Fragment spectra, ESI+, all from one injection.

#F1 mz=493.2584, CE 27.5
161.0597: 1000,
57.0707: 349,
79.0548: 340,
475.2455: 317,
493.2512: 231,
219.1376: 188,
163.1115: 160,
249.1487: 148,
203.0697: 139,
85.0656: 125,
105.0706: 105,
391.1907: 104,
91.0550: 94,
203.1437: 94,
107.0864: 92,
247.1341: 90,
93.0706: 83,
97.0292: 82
The ion is C30H37O6+. Estimated probability 0.98.
Assigned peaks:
m/z 57.0707 C4H9+
m/z 79.0548 C6H7+
m/z 85.0656 C5H9O+
m/z 91.0550 C7H7+
m/z 93.0706 C7H9+
m/z 97.0292 C5H5O2+
m/z 105.0706 C8H9+
m/z 107.0864 C8H11+
m/z 161.0597 C10H9O2+
m/z 163.1115 C11H15O+
m/z 203.0697 C12H11O3+
m/z 203.1437 C14H19O+
m/z 219.1376 C14H19O2+
m/z 247.1341 C15H19O3+
m/z 249.1487 C15H21O3+
m/z 391.1907 C25H27O4+ loss of C5H10O2

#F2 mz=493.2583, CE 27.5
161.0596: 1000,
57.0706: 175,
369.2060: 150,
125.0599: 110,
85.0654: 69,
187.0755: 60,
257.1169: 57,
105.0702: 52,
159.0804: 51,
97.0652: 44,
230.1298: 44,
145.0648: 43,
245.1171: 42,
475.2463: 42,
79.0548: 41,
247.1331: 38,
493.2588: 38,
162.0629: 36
The ion is C30H37O6+. Estimated probability 0.98.
Assigned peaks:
m/z 57.0706 C4H9+
m/z 79.0548 C6H7+
m/z 85.0654 C5H9O+
m/z 97.0652 C6H9O+
m/z 105.0702 C8H9+
m/z 125.0599 C7H9O2+
m/z 145.0648 C10H9O+
m/z 159.0804 C11H11O+
m/z 161.0596 C10H9O2+
m/z 187.0755 C12H11O2+
m/z 245.1171 C15H17O3+
m/z 257.1169 C16H17O3+
m/z 369.2060 C23H29O4+ loss of C7H8O2
m/z 493.2588 C30H37O6+ (precursor)

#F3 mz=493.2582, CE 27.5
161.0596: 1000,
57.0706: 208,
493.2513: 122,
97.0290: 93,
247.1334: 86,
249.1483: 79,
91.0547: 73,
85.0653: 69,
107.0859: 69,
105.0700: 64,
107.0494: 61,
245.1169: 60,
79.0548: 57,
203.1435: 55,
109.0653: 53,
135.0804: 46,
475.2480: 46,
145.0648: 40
The ion is C30H37O6+. Estimated probability 0.98.
Assigned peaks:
m/z 57.0706 C4H9+
m/z 79.0548 C6H7+
m/z 85.0653 C5H9O+
m/z 91.0547 C7H7+
m/z 97.0290 C5H5O2+
m/z 105.0700 C8H9+
m/z 107.0494 C7H7O+
m/z 107.0859 C8H11+
m/z 109.0653 C7H9O+
m/z 135.0804 C9H11O+
m/z 145.0648 C10H9O+
m/z 161.0596 C10H9O2+
m/z 203.1435 C14H19O+
m/z 245.1169 C15H17O3+
m/z 247.1334 C15H19O3+
m/z 249.1483 C15H21O3+
m/z 475.2480 C30H35O5+ loss of H2O

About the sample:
Organism listed for the study: Ginkgo biloba
Acquired on: Q Exactive
Data set: Reference metabolome of Ginkgo biloba, several tissues, redundant spectra removed
